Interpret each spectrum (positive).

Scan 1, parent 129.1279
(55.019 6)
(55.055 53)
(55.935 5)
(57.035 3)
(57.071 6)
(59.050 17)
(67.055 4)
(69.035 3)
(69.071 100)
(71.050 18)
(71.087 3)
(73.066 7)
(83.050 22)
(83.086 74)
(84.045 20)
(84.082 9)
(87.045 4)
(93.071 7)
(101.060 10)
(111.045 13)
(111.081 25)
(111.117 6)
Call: Likely formula C8H16O ([M+H]+, ion C8H17O+). Estimated probability 0.96. Observed at 266 s.
Assigned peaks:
- m/z 111.117 C8H15+ (loss of H2O)
- m/z 83.086 C6H11+ (loss of C2H6O)
- m/z 73.066 C4H9O+ (loss of C4H8)
- m/z 71.050 C4H7O+ (loss of C4H10)
- m/z 69.071 C5H9+ (loss of C3H8O)
- m/z 67.055 C5H7+ (loss of C3H10O)
- m/z 59.050 C3H7O+ (loss of C5H10)
- m/z 57.071 C4H9+ (loss of C4H8O)
- m/z 55.055 C4H7+ (loss of C4H10O)
Chance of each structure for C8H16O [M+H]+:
- 1-Octen-3-ol, C=CC(O)CCCCC 11%
- 3,4-dimethylhexanal, CCC(C)C(C)CC=O 3%
- none of these 86%

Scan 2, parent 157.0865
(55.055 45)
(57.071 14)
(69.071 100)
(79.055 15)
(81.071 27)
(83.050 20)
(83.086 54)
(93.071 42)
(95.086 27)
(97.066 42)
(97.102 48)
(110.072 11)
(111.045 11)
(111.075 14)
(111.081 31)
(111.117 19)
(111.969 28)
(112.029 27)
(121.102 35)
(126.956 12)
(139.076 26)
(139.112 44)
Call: Composition C8H13O3+; not identified further. Estimated probability 0.99. Observed at 226 s.
Assigned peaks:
- m/z 139.076 C8H11O2+ (loss of H2O)
- m/z 111.081 C7H11O+ (loss of CH2O2)
- m/z 111.045 C6H7O2+ (loss of C2H6O)
- m/z 97.066 C6H9O+ (loss of C2H4O2)
- m/z 95.086 C7H11+ (loss of CH2O3)
- m/z 93.071 C7H9+ (loss of CH2O2 + H2O)
- m/z 83.086 C6H11+ (loss of C2H2O3)
- m/z 83.050 C5H7O+ (loss of C3H6O2)
- m/z 81.071 C6H9+ (loss of C2H4O3)
- m/z 79.055 C6H7+ (loss of C2H6O3)
- m/z 69.071 C5H9+ (loss of C3H4O3)
- m/z 57.071 C4H9+
- m/z 55.055 C4H7+

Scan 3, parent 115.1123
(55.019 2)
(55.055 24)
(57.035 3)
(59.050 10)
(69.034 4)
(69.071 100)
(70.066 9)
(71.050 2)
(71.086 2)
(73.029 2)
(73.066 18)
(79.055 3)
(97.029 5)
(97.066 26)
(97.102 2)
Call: Likely formula C7H14O ([M+H]+, ion C7H15O+). Likely class: Organooxygen compounds. Estimated probability 0.94. Observed at 330 s.
Assigned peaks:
- m/z 73.066 C4H9O+ (loss of C3H6)
- m/z 69.071 C5H9+ (loss of C2H6O)
- m/z 59.050 C3H7O+ (loss of C4H8)
- m/z 55.055 C4H7+ (loss of C3H8O)

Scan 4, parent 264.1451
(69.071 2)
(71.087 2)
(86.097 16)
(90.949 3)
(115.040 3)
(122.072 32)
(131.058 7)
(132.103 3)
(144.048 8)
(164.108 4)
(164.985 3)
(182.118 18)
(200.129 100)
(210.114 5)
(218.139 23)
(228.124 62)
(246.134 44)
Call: Likely formula C11H21NO6 ([M+H]+, ion C11H22NO6+). Likely class: Carboxylic acids and derivatives. Estimated probability 0.97. Observed at 315 s.
Assigned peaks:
- m/z 246.134 C11H20NO5+ (loss of H2O)
- m/z 228.124 C11H18NO4+ (loss of 2 H2O)
- m/z 218.139 C10H20NO4+ (loss of CH2O2)
- m/z 210.114 C11H16NO3+ (loss of 3 H2O)
- m/z 200.129 C10H18NO3+ (loss of CH2O2 + H2O)
- m/z 182.118 C10H16NO2+ (loss of CH6O4)
- m/z 86.097 C5H12N+
Chance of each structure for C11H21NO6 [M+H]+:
- CC(C)CC(NCC(=O)C(O)C(O)CO)C(=O)O 11%
- CC(C)CC(NCC1(O)OCC(O)C1O)C(=O)O (in silico) 6%
- none of these 83%

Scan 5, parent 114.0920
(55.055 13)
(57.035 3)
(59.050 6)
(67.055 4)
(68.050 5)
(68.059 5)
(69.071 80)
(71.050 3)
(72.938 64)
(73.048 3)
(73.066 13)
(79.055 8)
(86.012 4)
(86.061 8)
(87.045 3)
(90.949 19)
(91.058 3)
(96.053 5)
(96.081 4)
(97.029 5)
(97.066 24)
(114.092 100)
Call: Composition C6H12NO+; not identified further. Estimated probability 1.00. Observed at 230 s.
Assigned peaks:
- m/z 114.092 C6H12NO+ precursor
- m/z 97.066 C6H9O+ (loss of NH3)
- m/z 96.081 C6H10N+ (loss of H2O)
- m/z 86.061 C4H8NO+ (loss of C2H4)
- m/z 79.055 C6H7+ (loss of H2O + NH3)
- m/z 73.066 C4H9O+ (loss of C2H3N)
- m/z 69.071 C5H9+ (loss of CH3NO)
- m/z 68.050 C4H6N+ (loss of C2H6O)
- m/z 67.055 C5H7+ (loss of CH5NO)
- m/z 59.050 C3H7O+ (loss of C3H5N)
- m/z 57.035 C3H5O+ (loss of C3H7N)
- m/z 55.055 C4H7+ (loss of C2H5NO)

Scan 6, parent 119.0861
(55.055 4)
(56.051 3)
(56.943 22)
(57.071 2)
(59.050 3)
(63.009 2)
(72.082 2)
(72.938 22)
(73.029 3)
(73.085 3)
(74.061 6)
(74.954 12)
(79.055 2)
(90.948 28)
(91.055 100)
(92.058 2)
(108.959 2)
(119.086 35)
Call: Composition C9H11+; not identified further. Possibly formed in the source. Estimated probability 0.98. Observed at 359 s.
Assigned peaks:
- m/z 119.086 C9H11+ precursor
- m/z 91.055 C7H7+ (loss of C2H4)
- m/z 55.055 C4H7+ (loss of C5H4)

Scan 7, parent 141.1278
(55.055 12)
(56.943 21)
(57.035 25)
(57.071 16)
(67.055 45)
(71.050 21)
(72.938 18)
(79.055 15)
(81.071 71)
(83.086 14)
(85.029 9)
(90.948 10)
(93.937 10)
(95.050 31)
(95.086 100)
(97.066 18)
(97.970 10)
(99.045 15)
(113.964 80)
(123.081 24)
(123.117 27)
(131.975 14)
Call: Likely formula C9H16O ([M+H]+, ion C9H17O+). Estimated probability 0.98. Observed at 313 s.
Assigned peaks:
- m/z 123.117 C9H15+ (loss of H2O)
- m/z 97.066 C6H9O+ (loss of C3H8)
- m/z 95.086 C7H11+ (loss of C2H6O)
- m/z 83.086 C6H11+ (loss of C3H6O)
- m/z 81.071 C6H9+ (loss of C3H8O)
- m/z 79.055 C6H7+ (loss of C3H10O)
- m/z 71.050 C4H7O+ (loss of C5H10)
- m/z 67.055 C5H7+ (loss of C4H10O)
- m/z 57.071 C4H9+ (loss of C5H8O)
- m/z 57.035 C3H5O+ (loss of C6H12)
- m/z 55.055 C4H7+ (loss of C5H10O)

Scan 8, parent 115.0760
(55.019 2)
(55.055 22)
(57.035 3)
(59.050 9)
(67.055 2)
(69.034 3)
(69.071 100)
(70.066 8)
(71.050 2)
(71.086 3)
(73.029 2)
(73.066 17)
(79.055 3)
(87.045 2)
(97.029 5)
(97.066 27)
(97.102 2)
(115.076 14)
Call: Likely formula C6H10O2 ([M+H]+, ion C6H11O2+). Likely class: Lactones. Estimated probability 0.99. Observed at 345 s.
Assigned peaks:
- m/z 115.076 C6H11O2+ precursor
- m/z 97.066 C6H9O+ (loss of H2O)
- m/z 73.066 C4H9O+ (loss of C2H2O)
- m/z 69.071 C5H9+ (loss of CH2O2)
- m/z 59.050 C3H7O+ (loss of C3H4O)
- m/z 55.055 C4H7+ (loss of C2H4O2)

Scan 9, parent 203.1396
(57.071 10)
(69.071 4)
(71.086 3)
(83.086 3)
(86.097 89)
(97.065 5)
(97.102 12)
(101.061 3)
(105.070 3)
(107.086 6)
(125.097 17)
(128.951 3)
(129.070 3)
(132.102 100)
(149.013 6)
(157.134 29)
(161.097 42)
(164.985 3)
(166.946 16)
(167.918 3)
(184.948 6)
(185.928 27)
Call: Likely formula C9H18N2O3 ([M+H]+, ion C9H19N2O3+). Likely class: Carboxylic acids and derivatives. Estimated probability 0.94. Observed at 317 s.
Assigned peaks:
- m/z 157.134 C8H17N2O+ (loss of CH2O2)
- m/z 132.102 C6H14NO2+ (loss of C3H5NO)
- m/z 125.097 C8H13O+ (loss of CH6N2O2)
- m/z 107.086 C8H11+ (loss of CH8N2O3)
- m/z 97.102 C7H13+
- m/z 97.065 C6H9O+
- m/z 86.097 C5H12N+
- m/z 57.071 C4H9+
Chance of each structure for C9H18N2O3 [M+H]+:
- Ala-Leu, CC(C)CC(NC(=O)C(C)N)C(=O)O 35%
- Ala-Ile, CCC(C)C(NC(=O)C(C)N)C(=O)O 30%
- none of these 35%

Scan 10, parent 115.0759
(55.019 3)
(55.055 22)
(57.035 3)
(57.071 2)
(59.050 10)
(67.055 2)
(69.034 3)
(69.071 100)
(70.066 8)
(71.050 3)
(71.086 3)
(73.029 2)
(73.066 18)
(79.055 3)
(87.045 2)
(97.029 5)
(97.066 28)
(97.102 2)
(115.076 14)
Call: Likely formula C6H10O2 ([M+H]+, ion C6H11O2+). Likely class: Lactones. Estimated probability 0.99. Observed at 313 s.
Assigned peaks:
- m/z 115.076 C6H11O2+ precursor
- m/z 97.066 C6H9O+ (loss of H2O)
- m/z 73.066 C4H9O+ (loss of C2H2O)
- m/z 69.071 C5H9+ (loss of CH2O2)
- m/z 59.050 C3H7O+ (loss of C3H4O)
- m/z 55.055 C4H7+ (loss of C2H4O2)

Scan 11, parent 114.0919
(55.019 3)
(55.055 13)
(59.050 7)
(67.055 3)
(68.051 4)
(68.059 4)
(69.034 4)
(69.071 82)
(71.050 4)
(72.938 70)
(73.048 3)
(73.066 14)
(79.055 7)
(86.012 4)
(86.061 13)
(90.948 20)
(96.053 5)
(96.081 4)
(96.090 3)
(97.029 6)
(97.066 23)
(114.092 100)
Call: Composition C6H12NO+; not identified further. Estimated probability 1.00. Observed at 191 s.
Assigned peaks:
- m/z 114.092 C6H12NO+ precursor
- m/z 97.066 C6H9O+ (loss of NH3)
- m/z 96.081 C6H10N+ (loss of H2O)
- m/z 86.061 C4H8NO+ (loss of C2H4)
- m/z 79.055 C6H7+ (loss of H2O + NH3)
- m/z 73.066 C4H9O+ (loss of C2H3N)
- m/z 71.050 C4H7O+ (loss of C2H5N)
- m/z 69.071 C5H9+ (loss of CH3NO)
- m/z 69.034 C4H5O+ (loss of C2H7N)
- m/z 68.051 C4H6N+ (loss of C2H6O)
- m/z 67.055 C5H7+ (loss of CH5NO)
- m/z 59.050 C3H7O+ (loss of C3H5N)
- m/z 55.055 C4H7+ (loss of C2H5NO)

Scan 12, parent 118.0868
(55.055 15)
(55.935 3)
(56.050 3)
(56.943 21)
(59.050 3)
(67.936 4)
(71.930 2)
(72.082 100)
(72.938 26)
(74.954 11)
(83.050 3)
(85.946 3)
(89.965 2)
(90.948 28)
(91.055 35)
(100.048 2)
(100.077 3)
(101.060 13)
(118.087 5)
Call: Composition C5H12NO2+; not identified further. Estimated probability 0.97. Observed at 310 s.
Assigned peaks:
- m/z 118.087 C5H12NO2+ precursor
- m/z 101.060 C5H9O2+ (loss of NH3)
- m/z 72.082 C4H10N+ (loss of CH2O2)
- m/z 55.055 C4H7+ (loss of CH5NO2)

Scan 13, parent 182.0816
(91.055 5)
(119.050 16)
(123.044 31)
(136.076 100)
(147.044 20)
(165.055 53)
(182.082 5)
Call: Neutral formula C9H11NO3 ([M+H]+); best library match Tyrosine, SMILES c1cc(O)ccc1CC(N)C(=O)O. Compound class: Organic acids and derivatives / Carboxylic acids and derivatives. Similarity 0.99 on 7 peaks. Observed at 203 s.
Assigned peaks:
- m/z 182.082 C9H12NO3+ precursor
- m/z 165.055 C9H9O3+ (loss of NH3)
- m/z 147.044 C9H7O2+ (loss of H2O + NH3)
- m/z 136.076 C8H10NO+ (loss of CH2O2)
- m/z 123.044 C7H7O2+ (loss of C2H5NO)
- m/z 119.050 C8H7O+ (loss of CH5NO2)
- m/z 91.055 C7H7+ (loss of C2H5NO3)

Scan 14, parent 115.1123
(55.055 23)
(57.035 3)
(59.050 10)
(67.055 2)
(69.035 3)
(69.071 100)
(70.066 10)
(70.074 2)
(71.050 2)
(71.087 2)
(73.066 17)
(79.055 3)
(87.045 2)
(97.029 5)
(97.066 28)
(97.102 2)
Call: Likely formula C7H14O ([M+H]+, ion C7H15O+). Likely class: Organooxygen compounds. Estimated probability 0.94. Observed at 298 s.
Assigned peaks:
- m/z 73.066 C4H9O+ (loss of C3H6)
- m/z 69.071 C5H9+ (loss of C2H6O)
- m/z 59.050 C3H7O+ (loss of C4H8)
- m/z 55.055 C4H7+ (loss of C3H8O)

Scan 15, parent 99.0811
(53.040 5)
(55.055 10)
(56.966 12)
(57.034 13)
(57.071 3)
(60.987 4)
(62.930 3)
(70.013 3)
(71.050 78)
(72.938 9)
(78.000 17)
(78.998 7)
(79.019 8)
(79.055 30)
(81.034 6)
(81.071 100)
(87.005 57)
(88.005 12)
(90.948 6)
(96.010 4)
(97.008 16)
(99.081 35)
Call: Composition C6H11O+; not identified further. Estimated probability 0.92. Observed at 200 s.
Assigned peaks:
- m/z 99.081 C6H11O+ precursor
- m/z 81.071 C6H9+ (loss of H2O)
- m/z 71.050 C4H7O+ (loss of C2H4)
- m/z 57.034 C3H5O+ (loss of C3H6)
- m/z 55.055 C4H7+ (loss of C2H4O)
- m/z 53.040 C4H5+ (loss of C2H6O)

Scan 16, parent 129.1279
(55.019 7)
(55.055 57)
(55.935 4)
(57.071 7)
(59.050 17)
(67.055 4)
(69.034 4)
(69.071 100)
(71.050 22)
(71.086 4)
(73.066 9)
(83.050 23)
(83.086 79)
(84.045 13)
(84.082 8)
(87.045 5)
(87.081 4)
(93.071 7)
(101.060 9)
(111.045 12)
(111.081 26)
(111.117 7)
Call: Likely formula C8H16O ([M+H]+, ion C8H17O+). Estimated probability 0.96. Observed at 298 s.
Assigned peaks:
- m/z 111.117 C8H15+ (loss of H2O)
- m/z 87.081 C5H11O+ (loss of C3H6)
- m/z 83.086 C6H11+ (loss of C2H6O)
- m/z 73.066 C4H9O+ (loss of C4H8)
- m/z 71.050 C4H7O+ (loss of C4H10)
- m/z 69.071 C5H9+ (loss of C3H8O)
- m/z 67.055 C5H7+ (loss of C3H10O)
- m/z 59.050 C3H7O+ (loss of C5H10)
- m/z 57.071 C4H9+ (loss of C4H8O)
- m/z 55.055 C4H7+ (loss of C4H10O)
Chance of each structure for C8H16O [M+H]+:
- 1-Octen-3-ol, C=CC(O)CCCCC 11%
- 3,4-dimethylhexanal, CCC(C)C(C)CC=O 3%
- none of these 86%

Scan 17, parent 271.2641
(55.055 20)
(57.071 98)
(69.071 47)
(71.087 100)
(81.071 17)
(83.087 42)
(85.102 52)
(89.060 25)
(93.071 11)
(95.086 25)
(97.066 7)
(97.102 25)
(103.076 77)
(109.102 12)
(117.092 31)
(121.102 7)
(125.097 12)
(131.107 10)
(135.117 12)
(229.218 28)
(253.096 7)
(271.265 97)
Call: Likely formula C17H34O2 ([M+H]+, ion C17H35O2+). Likely class: Fatty Acyls. Estimated probability 0.97. Observed at 343 s.
Assigned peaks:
- m/z 271.265 C17H35O2+ precursor
- m/z 229.218 C14H29O2+ (loss of C3H6)
- m/z 135.117 C10H15+
- m/z 131.107 C7H15O2+
- m/z 125.097 C8H13O+
- m/z 121.102 C9H13+
- m/z 117.092 C6H13O2+
- m/z 109.102 C8H13+
- m/z 103.076 C5H11O2+
- m/z 97.102 C7H13+
- m/z 97.066 C6H9O+
- m/z 95.086 C7H11+
- m/z 93.071 C7H9+
- m/z 85.102 C6H13+
- m/z 83.087 C6H11+
- m/z 81.071 C6H9+
- m/z 71.087 C5H11+
- m/z 69.071 C5H9+
- m/z 57.071 C4H9+
- m/z 55.055 C4H7+
Chance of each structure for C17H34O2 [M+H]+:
- Methyl hexadecanoate, CCCCCCCCCCCCCCCC(=O)OC 38%
- none of these 62%

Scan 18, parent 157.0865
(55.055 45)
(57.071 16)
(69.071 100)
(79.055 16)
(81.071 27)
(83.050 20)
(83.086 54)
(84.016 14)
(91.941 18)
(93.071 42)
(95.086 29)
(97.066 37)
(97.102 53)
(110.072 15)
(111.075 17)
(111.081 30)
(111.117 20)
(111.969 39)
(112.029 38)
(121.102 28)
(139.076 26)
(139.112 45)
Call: Composition C8H13O3+; not identified further. Estimated probability 1.00. Observed at 176 s.
Assigned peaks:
- m/z 139.076 C8H11O2+ (loss of H2O)
- m/z 111.081 C7H11O+ (loss of CH2O2)
- m/z 97.066 C6H9O+ (loss of C2H4O2)
- m/z 95.086 C7H11+ (loss of CH2O3)
- m/z 93.071 C7H9+ (loss of CH2O2 + H2O)
- m/z 83.086 C6H11+ (loss of C2H2O3)
- m/z 83.050 C5H7O+ (loss of C3H6O2)
- m/z 81.071 C6H9+ (loss of C2H4O3)
- m/z 79.055 C6H7+ (loss of C2H6O3)
- m/z 69.071 C5H9+ (loss of C3H4O3)
- m/z 57.071 C4H9+
- m/z 55.055 C4H7+

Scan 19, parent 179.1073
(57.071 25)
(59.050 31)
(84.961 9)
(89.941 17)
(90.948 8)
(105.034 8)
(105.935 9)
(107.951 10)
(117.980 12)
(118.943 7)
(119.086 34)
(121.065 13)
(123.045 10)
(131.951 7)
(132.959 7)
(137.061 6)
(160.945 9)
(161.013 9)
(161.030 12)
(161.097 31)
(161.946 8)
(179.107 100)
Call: Likely formula C11H14O2 ([M+H]+, ion C11H15O2+). Estimated probability 0.94. Observed at 211 s.
Assigned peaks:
- m/z 179.107 C11H15O2+ precursor
- m/z 161.097 C11H13O+ (loss of H2O)
- m/z 137.061 C8H9O2+ (loss of C3H6)
- m/z 123.045 C7H7O2+ (loss of C4H8)
- m/z 121.065 C8H9O+ (loss of C3H6O)
- m/z 119.086 C9H11+ (loss of C2H4O2)
- m/z 105.034 C7H5O+ (loss of C4H10O)
- m/z 59.050 C3H7O+
- m/z 57.071 C4H9+
Chance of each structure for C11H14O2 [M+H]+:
- 4-tert-Butylbenzoic acid, CC(C)(C)c1ccc(C(=O)O)cc1 10%
- 1-[4-(2-hydroxypropan-2-yl)phenyl]ethanone, CC(=O)c1ccc(C(C)(C)O)cc1 3%
- 2-tert-butylbenzoic acid, CC(C)(C)c1ccccc1C(=O)O 3%
- none of these 84%

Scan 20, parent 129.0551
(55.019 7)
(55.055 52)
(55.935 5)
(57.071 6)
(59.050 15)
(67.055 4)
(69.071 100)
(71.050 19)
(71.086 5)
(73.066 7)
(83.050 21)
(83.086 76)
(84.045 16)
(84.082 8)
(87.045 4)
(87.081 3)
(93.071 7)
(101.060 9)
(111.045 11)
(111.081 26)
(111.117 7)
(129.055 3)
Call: Composition C6H9O3+; not identified further. Possibly formed in the source. Estimated probability 0.99. Observed at 238 s.
Assigned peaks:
- m/z 129.055 C6H9O3+ precursor
- m/z 111.045 C6H7O2+ (loss of H2O)
- m/z 101.060 C5H9O2+ (loss of CO)
- m/z 87.045 C4H7O2+ (loss of C2H2O)
- m/z 83.050 C5H7O+ (loss of CH2O2)
- m/z 73.066 C4H9O+ (loss of C2O2)
- m/z 71.050 C4H7O+ (loss of C2H2O2)
- m/z 59.050 C3H7O+ (loss of C3H2O2)
- m/z 57.071 C4H9+ (loss of C2O3)
- m/z 55.055 C4H7+ (loss of C2H2O3)
- m/z 55.019 C3H3O+ (loss of C3H6O2)

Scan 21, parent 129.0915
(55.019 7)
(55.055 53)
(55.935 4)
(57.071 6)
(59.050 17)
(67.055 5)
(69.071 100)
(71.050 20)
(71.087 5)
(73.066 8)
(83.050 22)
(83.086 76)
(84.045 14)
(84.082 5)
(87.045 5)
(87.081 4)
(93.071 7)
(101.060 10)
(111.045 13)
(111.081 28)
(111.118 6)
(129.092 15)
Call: Likely formula C7H12O2 ([M+H]+, ion C7H13O2+). Estimated probability 0.90. Observed at 286 s.
Assigned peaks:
- m/z 129.092 C7H13O2+ precursor
- m/z 111.081 C7H11O+ (loss of H2O)
- m/z 101.060 C5H9O2+ (loss of C2H4)
- m/z 93.071 C7H9+ (loss of 2 H2O)
- m/z 87.081 C5H11O+ (loss of C2H2O)
- m/z 87.045 C4H7O2+ (loss of C3H6)
- m/z 83.086 C6H11+ (loss of CH2O2)
- m/z 83.050 C5H7O+ (loss of C2H6O)
- m/z 73.066 C4H9O+ (loss of C3H4O)
- m/z 71.087 C5H11+ (loss of C2H2O2)
- m/z 71.050 C4H7O+ (loss of C3H6O)
- m/z 69.071 C5H9+ (loss of C2H4O2)
- m/z 67.055 C5H7+ (loss of C2H6O2)
- m/z 59.050 C3H7O+ (loss of C4H6O)
- m/z 57.071 C4H9+ (loss of C3H4O2)
- m/z 55.055 C4H7+ (loss of C3H6O2)
- m/z 55.019 C3H3O+ (loss of C4H10O)

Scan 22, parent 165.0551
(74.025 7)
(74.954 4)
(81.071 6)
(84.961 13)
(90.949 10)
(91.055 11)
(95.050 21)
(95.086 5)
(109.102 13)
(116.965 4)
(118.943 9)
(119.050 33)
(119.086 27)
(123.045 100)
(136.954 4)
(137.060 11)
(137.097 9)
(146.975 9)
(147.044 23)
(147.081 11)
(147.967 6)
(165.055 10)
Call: Composition C9H9O3+; not identified further. Estimated probability 1.00. Observed at 222 s.
Assigned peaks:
- m/z 165.055 C9H9O3+ precursor
- m/z 147.044 C9H7O2+ (loss of H2O)
- m/z 137.060 C8H9O2+ (loss of CO)
- m/z 123.045 C7H7O2+ (loss of C2H2O)
- m/z 119.050 C8H7O+ (loss of CH2O2)
- m/z 95.050 C6H7O+ (loss of C3H2O2)
- m/z 91.055 C7H7+ (loss of C2H2O3)
- m/z 81.071 C6H9+ (loss of C3O3)

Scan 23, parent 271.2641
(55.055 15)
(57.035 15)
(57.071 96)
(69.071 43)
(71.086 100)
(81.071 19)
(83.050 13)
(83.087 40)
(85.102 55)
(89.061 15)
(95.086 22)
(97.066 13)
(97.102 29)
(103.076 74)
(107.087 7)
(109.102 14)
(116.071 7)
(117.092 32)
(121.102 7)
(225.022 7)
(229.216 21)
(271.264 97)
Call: Likely formula C17H34O2 ([M+H]+, ion C17H35O2+). Likely class: Fatty Acyls. Estimated probability 0.97. Observed at 263 s.
Assigned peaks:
- m/z 271.264 C17H35O2+ precursor
- m/z 121.102 C9H13+
- m/z 117.092 C6H13O2+
- m/z 109.102 C8H13+
- m/z 107.087 C8H11+
- m/z 103.076 C5H11O2+
- m/z 97.102 C7H13+
- m/z 97.066 C6H9O+
- m/z 95.086 C7H11+
- m/z 85.102 C6H13+
- m/z 83.087 C6H11+
- m/z 83.050 C5H7O+
- m/z 81.071 C6H9+
- m/z 71.086 C5H11+
- m/z 69.071 C5H9+
- m/z 57.071 C4H9+
- m/z 57.035 C3H5O+
- m/z 55.055 C4H7+
Chance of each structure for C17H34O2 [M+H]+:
- Methyl hexadecanoate, CCCCCCCCCCCCCCCC(=O)OC 38%
- none of these 62%

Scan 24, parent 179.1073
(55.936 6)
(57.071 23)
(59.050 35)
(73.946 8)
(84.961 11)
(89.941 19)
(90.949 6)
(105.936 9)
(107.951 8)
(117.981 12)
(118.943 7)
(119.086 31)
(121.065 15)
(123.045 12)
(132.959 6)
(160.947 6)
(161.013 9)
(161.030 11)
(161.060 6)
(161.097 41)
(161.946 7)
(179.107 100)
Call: Likely formula C11H14O2 ([M+H]+, ion C11H15O2+). Estimated probability 0.94. Observed at 259 s.
Assigned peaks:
- m/z 179.107 C11H15O2+ precursor
- m/z 161.097 C11H13O+ (loss of H2O)
- m/z 123.045 C7H7O2+ (loss of C4H8)
- m/z 121.065 C8H9O+ (loss of C3H6O)
- m/z 119.086 C9H11+ (loss of C2H4O2)
- m/z 59.050 C3H7O+
- m/z 57.071 C4H9+
Chance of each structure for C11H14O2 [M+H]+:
- 4-tert-Butylbenzoic acid, CC(C)(C)c1ccc(C(=O)O)cc1 10%
- 1-[4-(2-hydroxypropan-2-yl)phenyl]ethanone, CC(=O)c1ccc(C(C)(C)O)cc1 3%
- 2-tert-butylbenzoic acid, CC(C)(C)c1ccccc1C(=O)O 3%
- none of these 84%

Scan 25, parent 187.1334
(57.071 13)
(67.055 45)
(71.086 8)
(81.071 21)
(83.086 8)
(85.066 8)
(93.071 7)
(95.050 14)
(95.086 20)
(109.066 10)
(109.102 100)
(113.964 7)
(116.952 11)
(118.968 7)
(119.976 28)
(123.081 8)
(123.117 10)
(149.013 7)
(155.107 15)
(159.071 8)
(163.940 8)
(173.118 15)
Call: Likely formula C10H18O3 ([M+H]+, ion C10H19O3+). Estimated probability 0.97. Observed at 363 s.
Assigned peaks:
- m/z 173.118 C9H17O3+ (loss of CH2)
- m/z 155.107 C9H15O2+ (loss of CH4O)
- m/z 123.117 C9H15+ (loss of CH2O2 + H2O)
- m/z 123.081 C8H11O+ (loss of C2H8O2)
- m/z 109.102 C8H13+ (loss of C2H6O3)
- m/z 109.066 C7H9O+ (loss of C3H10O2)
- m/z 95.086 C7H11+ (loss of C3H8O3)
- m/z 95.050 C6H7O+ (loss of C4H12O2)
- m/z 93.071 C7H9+ (loss of C3H10O3)
- m/z 85.066 C5H9O+
- m/z 83.086 C6H11+
- m/z 81.071 C6H9+
- m/z 71.086 C5H11+
- m/z 67.055 C5H7+
- m/z 57.071 C4H9+

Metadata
Sample origin: Mus musculus
Mass spectrometer: Q-Exactive
Study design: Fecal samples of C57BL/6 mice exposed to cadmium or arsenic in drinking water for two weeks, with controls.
Medium: drinking water
Material: feces
Strain: C57BL/6
Method: nanoLC Q-Exactive positive DDA
Time: 2 weeks exposure
Data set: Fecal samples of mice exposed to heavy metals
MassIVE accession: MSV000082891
